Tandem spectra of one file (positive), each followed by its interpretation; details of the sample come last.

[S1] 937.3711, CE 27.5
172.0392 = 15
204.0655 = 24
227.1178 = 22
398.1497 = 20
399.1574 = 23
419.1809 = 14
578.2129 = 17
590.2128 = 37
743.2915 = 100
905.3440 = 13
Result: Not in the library, but it fragments like Ep-PxB-5 (C=CC1=C(C)C(=Cc2[nH]c(C3c4[nH]c(Cc5[nH]c(C=O)c(C)c5CCOC5OC(CO)C(O)C(O)C5O)c(C)c4C(=O)C3C(=O)OC)c(CCC(=O)O)c2C)NC1=O) offset by +132.0423 = +C5H8O4. (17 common, 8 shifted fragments) Ion C46H57N4O17+, neutral C46H56N4O17. The link is tentative.
Fragment ions: m/z 905.3440 C45H53N4O16+ | m/z 590.2128 C31H32N3O9+ | m/z 578.2129 C30H32N3O9+ | m/z 399.1574 C24H21N3O3+• | m/z 398.1497 C24H20N3O3+ | m/z 227.1178 C14H15N2O+ | m/z 204.0655 C11H10NO3+

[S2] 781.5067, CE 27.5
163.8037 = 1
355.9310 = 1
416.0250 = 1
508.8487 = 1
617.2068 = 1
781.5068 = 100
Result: No confident match or formula.

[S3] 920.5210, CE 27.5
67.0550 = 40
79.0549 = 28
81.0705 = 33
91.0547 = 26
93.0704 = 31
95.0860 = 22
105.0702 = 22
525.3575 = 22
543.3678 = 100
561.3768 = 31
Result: Likely formula C45H74O18 ([M+NH4]+, ion C45H78NO18+). (p = 0.94).
Fragment ions: m/z 543.3678 C33H51O6+ | m/z 105.0702 C8H9+ | m/z 95.0860 C7H11+ | m/z 93.0704 C7H9+ | m/z 91.0547 C7H7+ | m/z 81.0705 C6H9+ | m/z 79.0549 C6H7+ | m/z 67.0550 C5H7+

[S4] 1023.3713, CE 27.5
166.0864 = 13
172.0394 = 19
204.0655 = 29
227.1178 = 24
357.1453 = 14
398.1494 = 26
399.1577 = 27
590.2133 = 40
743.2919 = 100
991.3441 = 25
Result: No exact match. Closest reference: Ep-PxB-4, C=CC1=C(C)C(=Cc2[nH]c(C3c4[nH]c(Cc5[nH]c(C=O)c(C)c5CCOC5OC(COC(=O)CC(=O)O)C(O)C(O)C5O)c(C)c4C(=O)C3C(=O)OC)c(CCC(=O)O)c2C)NC1=O ([M+H]+ 891.3295), shifted by +132.0423 (+C5H8O4). 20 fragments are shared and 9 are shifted. Ion C49H59N4O20+, neutral C49H58N4O20. The scaffold is a hypothesis.
Fragment ions: m/z 991.3441 C48H55N4O19+ | m/z 399.1577 C24H21N3O3+• | m/z 398.1494 C24H20N3O3+ | m/z 357.1453 C19H21N2O5+ | m/z 227.1178 C14H15N2O+ | m/z 204.0655 C11H10NO3+ | m/z 172.0394 C10H6NO2+ | m/z 166.0864 C9H12NO2+

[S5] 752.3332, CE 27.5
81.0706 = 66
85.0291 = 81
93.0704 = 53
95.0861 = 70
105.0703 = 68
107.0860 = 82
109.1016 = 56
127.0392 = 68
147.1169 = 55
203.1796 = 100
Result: Likely formula C33H50O18 ([M+NH4]+, ion C33H54NO18+). (p = 0.96).
Fragment ions: m/z 203.1796 C15H23+ | m/z 147.1169 C11H15+ | m/z 127.0392 C6H7O3+ | m/z 109.1016 C8H13+ | m/z 107.0860 C8H11+ | m/z 105.0703 C8H9+ | m/z 95.0861 C7H11+ | m/z 93.0704 C7H9+ | m/z 85.0291 C4H5O2+ | m/z 81.0706 C6H9+

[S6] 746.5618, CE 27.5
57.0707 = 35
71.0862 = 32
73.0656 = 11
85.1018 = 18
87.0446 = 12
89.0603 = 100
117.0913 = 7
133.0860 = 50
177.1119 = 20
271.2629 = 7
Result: Likely formula C37H76O13 ([M+NH4]+, ion C37H80NO13+). (p = 0.97).
Fragment ions: m/z 271.2629 C17H35O2+ | m/z 177.1119 C8H17O4+ | m/z 133.0860 C6H13O3+ | m/z 117.0913 C6H13O2+ | m/z 89.0603 C4H9O2+ | m/z 87.0446 C4H7O2+ | m/z 85.1018 C6H13+ | m/z 73.0656 C4H9O+ | m/z 71.0862 C5H11+ | m/z 57.0707 C4H9+
Structure candidates for C37H76O13 [M+NH4]+, most likely first: 30% CCCCCCCCCCCCCOCCOCCOCCOCCOCCOCCOCCOCCOCCOCCOCCOCCO | 6% CC(C)CCCCCCCCCCOCCOCCOCCOCCOCCOCCOCCOCCOCCOCCOCCOCCO | 64% other

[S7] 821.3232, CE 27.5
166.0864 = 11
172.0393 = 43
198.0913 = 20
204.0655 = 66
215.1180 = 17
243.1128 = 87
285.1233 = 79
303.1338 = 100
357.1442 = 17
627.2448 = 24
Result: Likely formula C41H48N4O14 ([M+H]+, ion C41H49N4O14+). (p = 0.95).
Fragment ions: m/z 357.1442 C19H21N2O5+ | m/z 303.1338 C16H19N2O4+ | m/z 285.1233 C16H17N2O3+ | m/z 243.1128 C14H15N2O2+ | m/z 215.1180 C13H15N2O+ | m/z 204.0655 C11H10NO3+ | m/z 198.0913 C13H12NO+ | m/z 172.0393 C10H6NO2+ | m/z 166.0864 C9H12NO2+

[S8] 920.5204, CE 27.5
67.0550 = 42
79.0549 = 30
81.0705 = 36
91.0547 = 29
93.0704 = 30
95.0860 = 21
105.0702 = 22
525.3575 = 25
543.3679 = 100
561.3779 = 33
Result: Likely formula C45H74O18 ([M+NH4]+, ion C45H78NO18+). (p = 0.95).
Fragment ions: m/z 561.3779 C33H53O7+ | m/z 543.3679 C33H51O6+ | m/z 105.0702 C8H9+ | m/z 95.0860 C7H11+ | m/z 93.0704 C7H9+ | m/z 91.0547 C7H7+ | m/z 81.0705 C6H9+ | m/z 79.0549 C6H7+ | m/z 67.0550 C5H7+

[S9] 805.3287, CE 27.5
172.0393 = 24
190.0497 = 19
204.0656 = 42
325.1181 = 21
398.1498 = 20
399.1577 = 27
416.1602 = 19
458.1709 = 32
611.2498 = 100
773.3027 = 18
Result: Formula C41H48N4O13, ion [M+H]+. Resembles Ep-PxB-5 (C=CC1=C(C)C(=Cc2[nH]c(C3c4[nH]c(Cc5[nH]c(C=O)c(C)c5CCOC5OC(CO)C(O)C(O)C5O)c(C)c4C(=O)C3C(=O)OC)c(CCC(=O)O)c2C)NC1=O) but not peak for peak; possibly an isomer.
Fragment ions: m/z 773.3027 C40H45N4O12+ | m/z 458.1709 C26H24N3O5+ | m/z 416.1602 C24H22N3O4+ | m/z 399.1577 C24H21N3O3+• | m/z 398.1498 C24H20N3O3+ | m/z 325.1181 C18H17N2O4+ | m/z 204.0656 C11H10NO3+ | m/z 190.0497 C10H8NO3+

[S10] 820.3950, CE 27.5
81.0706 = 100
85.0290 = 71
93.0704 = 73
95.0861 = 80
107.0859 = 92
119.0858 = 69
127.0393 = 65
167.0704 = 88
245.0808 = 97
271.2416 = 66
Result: Composition C38H62NO18+; not identified further. (p = 0.98).
Fragment ions: m/z 271.2416 C20H31+ | m/z 245.0808 C14H13O4+ | m/z 167.0704 C9H11O3+ | m/z 127.0393 C6H7O3+ | m/z 119.0858 C9H11+ | m/z 107.0859 C8H11+ | m/z 95.0861 C7H11+ | m/z 93.0704 C7H9+ | m/z 85.0290 C4H5O2+ | m/z 81.0706 C6H9+

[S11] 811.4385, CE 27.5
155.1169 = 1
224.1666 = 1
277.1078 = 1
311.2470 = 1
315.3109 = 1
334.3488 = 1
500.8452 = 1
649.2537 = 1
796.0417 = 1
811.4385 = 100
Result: Not annotated.

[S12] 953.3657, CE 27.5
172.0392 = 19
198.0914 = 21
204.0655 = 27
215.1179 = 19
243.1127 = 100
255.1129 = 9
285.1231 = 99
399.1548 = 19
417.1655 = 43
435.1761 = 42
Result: Not annotated.

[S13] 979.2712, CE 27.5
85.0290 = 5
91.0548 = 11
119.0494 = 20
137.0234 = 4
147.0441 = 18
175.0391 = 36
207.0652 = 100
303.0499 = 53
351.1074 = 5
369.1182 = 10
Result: Composition C44H51O25+; not identified further. Class: Flavonoids. (p = 0.99).
Fragment ions: m/z 369.1182 C17H21O9+ | m/z 351.1074 C17H19O8+ | m/z 303.0499 C15H11O7+ | m/z 207.0652 C11H11O4+ | m/z 175.0391 C10H7O3+ | m/z 147.0441 C9H7O2+ | m/z 137.0234 C7H5O3+ | m/z 119.0494 C8H7O+ | m/z 91.0548 C7H7+ | m/z 85.0290 C4H5O2+

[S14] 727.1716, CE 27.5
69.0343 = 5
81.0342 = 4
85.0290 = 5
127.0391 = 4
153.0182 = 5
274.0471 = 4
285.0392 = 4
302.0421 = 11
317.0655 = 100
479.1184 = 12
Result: Likely formula C31H34O20 ([M+H]+, ion C31H35O20+). (p = 0.97).
Fragment ions: m/z 479.1184 C22H23O12+ | m/z 317.0655 C16H13O7+ | m/z 302.0421 C15H10O7+• | m/z 153.0182 C7H5O4+ | m/z 127.0391 C6H7O3+ | m/z 85.0290 C4H5O2+ | m/z 69.0343 C4H5O+

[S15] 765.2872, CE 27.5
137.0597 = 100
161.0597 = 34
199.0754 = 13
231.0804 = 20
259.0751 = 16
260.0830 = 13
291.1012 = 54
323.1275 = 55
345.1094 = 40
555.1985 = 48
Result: Unassigned.

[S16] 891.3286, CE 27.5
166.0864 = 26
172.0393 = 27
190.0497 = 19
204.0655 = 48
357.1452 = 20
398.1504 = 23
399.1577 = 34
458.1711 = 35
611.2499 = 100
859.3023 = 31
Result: Formula C44H50N4O16, ion [M+H]+. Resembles Ep-PxB-4 (C=CC1=C(C)C(=Cc2[nH]c(C3c4[nH]c(Cc5[nH]c(C=O)c(C)c5CCOC5OC(COC(=O)CC(=O)O)C(O)C(O)C5O)c(C)c4C(=O)C3C(=O)OC)c(CCC(=O)O)c2C)NC1=O) but not peak for peak; possibly an isomer.
Fragment ions: m/z 859.3023 C43H47N4O15+ | m/z 458.1711 C26H24N3O5+ | m/z 399.1577 C24H21N3O3+• | m/z 398.1504 C24H20N3O3+ | m/z 357.1452 C19H21N2O5+ | m/z 204.0655 C11H10NO3+ | m/z 190.0497 C10H8NO3+ | m/z 172.0393 C10H6NO2+ | m/z 166.0864 C9H12NO2+

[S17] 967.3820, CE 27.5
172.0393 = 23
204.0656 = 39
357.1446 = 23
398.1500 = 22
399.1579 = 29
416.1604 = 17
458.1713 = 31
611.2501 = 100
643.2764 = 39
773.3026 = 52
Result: Likely formula C47H58N4O18 ([M+H]+, ion C47H59N4O18+). (p = 0.99).
Fragment ions: m/z 643.2764 C35H39N4O8+ | m/z 458.1713 C26H24N3O5+ | m/z 416.1604 C24H22N3O4+ | m/z 399.1579 C24H21N3O3+• | m/z 398.1500 C24H20N3O3+ | m/z 357.1446 C19H21N2O5+ | m/z 204.0656 C11H10NO3+ | m/z 172.0393 C10H6NO2+

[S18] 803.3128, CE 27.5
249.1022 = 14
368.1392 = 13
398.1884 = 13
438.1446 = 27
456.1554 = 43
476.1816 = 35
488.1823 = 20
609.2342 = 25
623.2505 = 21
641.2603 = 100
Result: Likely formula C41H46N4O13 ([M+H]+, ion C41H47N4O13+). Class: Tetrapyrroles and derivatives. (p = 0.99).
Fragment ions: m/z 623.2505 C35H35N4O7+ | m/z 488.1823 C27H26N3O6+ | m/z 476.1816 C26H26N3O6+ | m/z 456.1554 C26H22N3O5+ | m/z 438.1446 C26H20N3O4+ | m/z 398.1884 C27H26O3+• | m/z 368.1392 C23H18N3O2+ | m/z 249.1022 C16H13N2O+

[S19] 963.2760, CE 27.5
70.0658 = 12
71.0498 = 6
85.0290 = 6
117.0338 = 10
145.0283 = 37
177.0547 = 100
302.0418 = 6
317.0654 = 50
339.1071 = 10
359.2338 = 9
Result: No confident match or formula.

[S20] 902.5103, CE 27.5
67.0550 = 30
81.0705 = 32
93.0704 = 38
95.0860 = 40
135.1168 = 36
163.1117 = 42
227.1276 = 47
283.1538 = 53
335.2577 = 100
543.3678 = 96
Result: Likely formula C45H72O17 ([M+NH4]+, ion C45H76NO17+). (p = 0.94).
Fragment ions: m/z 543.3678 C33H51O6+ | m/z 335.2577 C21H35O3+ | m/z 283.1538 C15H23O5+ | m/z 227.1276 C12H19O4+ | m/z 163.1117 C11H15O+ | m/z 135.1168 C10H15+ | m/z 95.0860 C7H11+ | m/z 93.0704 C7H9+ | m/z 81.0705 C6H9+ | m/z 67.0550 C5H7+

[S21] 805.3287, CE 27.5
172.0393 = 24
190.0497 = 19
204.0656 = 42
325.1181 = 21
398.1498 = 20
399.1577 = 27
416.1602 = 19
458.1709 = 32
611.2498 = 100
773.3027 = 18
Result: Formula C41H48N4O13, ion [M+H]+. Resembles Ep-PxB-5 (C=CC1=C(C)C(=Cc2[nH]c(C3c4[nH]c(Cc5[nH]c(C=O)c(C)c5CCOC5OC(CO)C(O)C(O)C5O)c(C)c4C(=O)C3C(=O)OC)c(CCC(=O)O)c2C)NC1=O) but not peak for peak; possibly an isomer.
Fragment ions: m/z 773.3027 C40H45N4O12+ | m/z 458.1709 C26H24N3O5+ | m/z 416.1602 C24H22N3O4+ | m/z 399.1577 C24H21N3O3+• | m/z 398.1498 C24H20N3O3+ | m/z 325.1181 C18H17N2O4+ | m/z 204.0656 C11H10NO3+ | m/z 190.0497 C10H8NO3+

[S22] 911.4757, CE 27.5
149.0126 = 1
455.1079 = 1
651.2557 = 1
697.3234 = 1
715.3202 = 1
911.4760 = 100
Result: Unassigned.

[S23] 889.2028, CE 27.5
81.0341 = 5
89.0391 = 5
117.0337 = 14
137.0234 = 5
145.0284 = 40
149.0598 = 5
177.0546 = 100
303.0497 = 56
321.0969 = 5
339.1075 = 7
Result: Composition C40H41O23+; not identified further. (p = 0.99).
Fragment ions: m/z 339.1075 C16H19O8+ | m/z 321.0969 C16H17O7+ | m/z 303.0497 C15H11O7+ | m/z 177.0546 C10H9O3+ | m/z 149.0598 C9H9O2+ | m/z 145.0284 C9H5O2+ | m/z 137.0234 C7H5O3+ | m/z 117.0337 C8H5O+ | m/z 89.0391 C7H5+ | m/z 81.0341 C5H5O+

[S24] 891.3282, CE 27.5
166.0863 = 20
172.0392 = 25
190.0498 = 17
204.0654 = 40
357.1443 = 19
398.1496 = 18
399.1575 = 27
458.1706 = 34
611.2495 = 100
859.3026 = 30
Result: C44H50N4O16, [M+H]+: Ep-PxB-4 or an isomer (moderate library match). C=CC1=C(C)C(=Cc2[nH]c(C3c4[nH]c(Cc5[nH]c(C=O)c(C)c5CCOC5OC(COC(=O)CC(=O)O)C(O)C(O)C5O)c(C)c4C(=O)C3C(=O)OC)c(CCC(=O)O)c2C)NC1=O.
Fragment ions: m/z 859.3026 C43H47N4O15+ | m/z 458.1706 C26H24N3O5+ | m/z 399.1575 C24H21N3O3+• | m/z 398.1496 C24H20N3O3+ | m/z 357.1443 C19H21N2O5+ | m/z 204.0654 C11H10NO3+ | m/z 190.0498 C10H8NO3+ | m/z 172.0392 C10H6NO2+ | m/z 166.0863 C9H12NO2+

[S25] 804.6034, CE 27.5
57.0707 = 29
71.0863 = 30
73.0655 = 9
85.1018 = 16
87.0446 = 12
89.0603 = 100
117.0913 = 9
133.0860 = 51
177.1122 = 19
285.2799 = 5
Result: Likely formula C40H82O14 ([M+NH4]+, ion C40H86NO14+). (p = 0.90).
Fragment ions: m/z 285.2799 C18H37O2+ | m/z 177.1122 C8H17O4+ | m/z 133.0860 C6H13O3+ | m/z 117.0913 C6H13O2+ | m/z 89.0603 C4H9O2+ | m/z 87.0446 C4H7O2+ | m/z 85.1018 C6H13+ | m/z 73.0655 C4H9O+ | m/z 71.0863 C5H11+ | m/z 57.0707 C4H9+
Structure candidates for C40H82O14 [M+NH4]+, most likely first: 49% CCCCCCCCCCCCCCOCCOCCOCCOCCOCCOCCOCCOCCOCCOCCOCCOCCOCCO | 51% other

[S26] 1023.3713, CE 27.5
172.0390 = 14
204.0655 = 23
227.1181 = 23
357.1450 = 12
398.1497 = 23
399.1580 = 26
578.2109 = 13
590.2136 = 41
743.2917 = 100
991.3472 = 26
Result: Level 3: related to the [M+H]+ ion of Ep-PxB-4, C=CC1=C(C)C(=Cc2[nH]c(C3c4[nH]c(Cc5[nH]c(C=O)c(C)c5CCOC5OC(COC(=O)CC(=O)O)C(O)C(O)C5O)c(C)c4C(=O)C3C(=O)OC)c(CCC(=O)O)c2C)NC1=O, with +C5H8O4 (+132.0423 Da). (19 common, 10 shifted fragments) So [M+H]+ of C49H58N4O20. The scaffold is a hypothesis.
Fragment ions: m/z 991.3472 C48H55N4O19+ | m/z 578.2109 C27H34N2O12+• | m/z 399.1580 C24H21N3O3+• | m/z 398.1497 C24H20N3O3+ | m/z 357.1450 C19H21N2O5+ | m/z 227.1181 C14H15N2O+ | m/z 204.0655 C11H10NO3+ | m/z 172.0390 C10H6NO2+

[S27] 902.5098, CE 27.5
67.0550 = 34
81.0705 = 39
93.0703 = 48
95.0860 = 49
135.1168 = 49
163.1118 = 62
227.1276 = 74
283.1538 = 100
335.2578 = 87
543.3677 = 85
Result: Likely formula C45H72O17 ([M+NH4]+, ion C45H76NO17+). (p = 0.93).
Fragment ions: m/z 543.3677 C33H51O6+ | m/z 335.2578 C21H35O3+ | m/z 283.1538 C15H23O5+ | m/z 227.1276 C12H19O4+ | m/z 163.1118 C11H15O+ | m/z 135.1168 C10H15+ | m/z 95.0860 C7H11+ | m/z 93.0703 C7H9+ | m/z 81.0705 C6H9+ | m/z 67.0550 C5H7+

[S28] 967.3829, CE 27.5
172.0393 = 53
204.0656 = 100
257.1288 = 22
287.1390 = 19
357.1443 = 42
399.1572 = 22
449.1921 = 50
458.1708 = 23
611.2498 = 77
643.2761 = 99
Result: Likely formula C47H58N4O18 ([M+H]+, ion C47H59N4O18+). Class: Tetrapyrroles and derivatives. (p = 0.96).
Fragment ions: m/z 643.2761 C35H39N4O8+ | m/z 458.1708 C26H24N3O5+ | m/z 449.1921 C22H29N2O8+ | m/z 399.1572 C24H21N3O3+• | m/z 357.1443 C19H21N2O5+ | m/z 287.1390 C16H19N2O3+ | m/z 257.1288 C15H17N2O2+ | m/z 204.0656 C11H10NO3+ | m/z 172.0393 C10H6NO2+

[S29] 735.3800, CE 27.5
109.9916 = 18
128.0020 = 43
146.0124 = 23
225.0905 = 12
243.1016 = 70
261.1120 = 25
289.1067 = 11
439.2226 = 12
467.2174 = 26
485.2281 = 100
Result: Unknown.

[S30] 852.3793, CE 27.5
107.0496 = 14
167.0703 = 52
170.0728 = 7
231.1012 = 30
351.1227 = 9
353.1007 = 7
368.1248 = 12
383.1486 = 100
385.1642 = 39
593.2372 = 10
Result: No confident match or formula.

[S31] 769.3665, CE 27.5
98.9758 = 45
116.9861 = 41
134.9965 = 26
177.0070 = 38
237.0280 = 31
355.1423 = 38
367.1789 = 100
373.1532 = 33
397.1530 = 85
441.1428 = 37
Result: Unknown.

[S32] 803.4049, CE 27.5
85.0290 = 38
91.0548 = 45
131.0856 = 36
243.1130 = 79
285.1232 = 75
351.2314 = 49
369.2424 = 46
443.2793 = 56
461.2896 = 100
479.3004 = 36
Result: Composition C39H63O17+; not identified further. (p = 0.96).
Fragment ions: m/z 479.3004 C27H43O7+ | m/z 461.2896 C27H41O6+ | m/z 443.2793 C27H39O5+ | m/z 369.2424 C24H33O3+ | m/z 351.2314 C24H31O2+ | m/z 131.0856 C10H11+ | m/z 91.0548 C7H7+ | m/z 85.0290 C4H5O2+

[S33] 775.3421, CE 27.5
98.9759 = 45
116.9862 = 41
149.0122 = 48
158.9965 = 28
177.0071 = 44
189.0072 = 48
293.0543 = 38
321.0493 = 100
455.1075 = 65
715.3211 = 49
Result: Unassigned.

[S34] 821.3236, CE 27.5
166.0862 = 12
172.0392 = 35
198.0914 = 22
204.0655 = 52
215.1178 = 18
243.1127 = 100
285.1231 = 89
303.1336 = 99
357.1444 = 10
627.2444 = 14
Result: Likely formula C41H48N4O14 ([M+H]+, ion C41H49N4O14+). (p = 0.95).
Fragment ions: m/z 357.1444 C19H21N2O5+ | m/z 303.1336 C16H19N2O4+ | m/z 285.1231 C16H17N2O3+ | m/z 243.1127 C14H15N2O2+ | m/z 215.1178 C13H15N2O+ | m/z 204.0655 C11H10NO3+ | m/z 198.0914 C13H12NO+ | m/z 172.0392 C10H6NO2+ | m/z 166.0862 C9H12NO2+

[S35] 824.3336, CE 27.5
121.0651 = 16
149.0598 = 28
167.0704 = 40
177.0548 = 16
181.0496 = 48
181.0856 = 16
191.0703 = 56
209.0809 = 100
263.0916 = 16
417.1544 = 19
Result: Likely formula C39H50O18 ([M+NH4]+, ion C39H54NO18+). (p = 0.99).
Fragment ions: m/z 417.1544 C22H25O8+ | m/z 263.0916 C14H15O5+ | m/z 209.0809 C11H13O4+ | m/z 191.0703 C11H11O3+ | m/z 181.0856 C10H13O3+ | m/z 181.0496 C9H9O4+ | m/z 177.0548 C10H9O3+ | m/z 167.0704 C9H11O3+ | m/z 149.0598 C9H9O2+ | m/z 121.0651 C8H9O+

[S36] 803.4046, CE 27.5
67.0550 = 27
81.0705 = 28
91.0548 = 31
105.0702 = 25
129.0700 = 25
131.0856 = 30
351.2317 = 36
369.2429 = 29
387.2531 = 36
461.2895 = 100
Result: Composition C39H63O17+; not identified further. (p = 0.96).
Fragment ions: m/z 461.2895 C27H41O6+ | m/z 387.2531 C24H35O4+ | m/z 369.2429 C24H33O3+ | m/z 351.2317 C24H31O2+ | m/z 131.0856 C10H11+ | m/z 129.0700 C10H9+ | m/z 105.0702 C8H9+ | m/z 91.0548 C7H7+ | m/z 81.0705 C6H9+ | m/z 67.0550 C5H7+

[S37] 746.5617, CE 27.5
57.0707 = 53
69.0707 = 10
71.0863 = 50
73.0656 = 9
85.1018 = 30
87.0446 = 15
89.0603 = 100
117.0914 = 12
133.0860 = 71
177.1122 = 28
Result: Likely formula C37H76O13 ([M+NH4]+, ion C37H80NO13+). Class: Organooxygen compounds. (p = 0.96).
Fragment ions: m/z 177.1122 C8H17O4+ | m/z 133.0860 C6H13O3+ | m/z 117.0914 C6H13O2+ | m/z 89.0603 C4H9O2+ | m/z 87.0446 C4H7O2+ | m/z 85.1018 C6H13+ | m/z 73.0656 C4H9O+ | m/z 71.0863 C5H11+ | m/z 69.0707 C5H9+ | m/z 57.0707 C4H9+
Structure candidates for C37H76O13 [M+NH4]+, most likely first: 30% CCCCCCCCCCCCCOCCOCCOCCOCCOCCOCCOCCOCCOCCOCCOCCOCCO | 6% CC(C)CCCCCCCCCCOCCOCCOCCOCCOCCOCCOCCOCCOCCOCCOCCOCCO | 64% other

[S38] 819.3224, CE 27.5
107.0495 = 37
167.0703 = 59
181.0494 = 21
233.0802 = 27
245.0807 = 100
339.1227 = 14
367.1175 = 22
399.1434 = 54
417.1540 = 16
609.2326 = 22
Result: Not annotated.

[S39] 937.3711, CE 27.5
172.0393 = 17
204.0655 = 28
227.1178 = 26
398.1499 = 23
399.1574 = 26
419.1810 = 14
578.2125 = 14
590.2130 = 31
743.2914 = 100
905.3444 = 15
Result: Likely formula C46H56N4O17 ([M+H]+, ion C46H57N4O17+). Class: Tetrapyrroles and derivatives. (p = 0.99).
Fragment ions: m/z 905.3444 C45H53N4O16+ | m/z 590.2130 C31H32N3O9+ | m/z 578.2125 C30H32N3O9+ | m/z 419.1810 C21H27N2O7+ | m/z 399.1574 C24H21N3O3+• | m/z 398.1499 C24H20N3O3+ | m/z 227.1178 C14H15N2O+ | m/z 204.0655 C11H10NO3+ | m/z 172.0393 C10H6NO2+

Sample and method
Species named by the depositors: Hemerocallis fulva
Instrument: Q Exactive
Project: Reference metabolome of Hemerocallis fulva, several tissues, redundant spectra removed
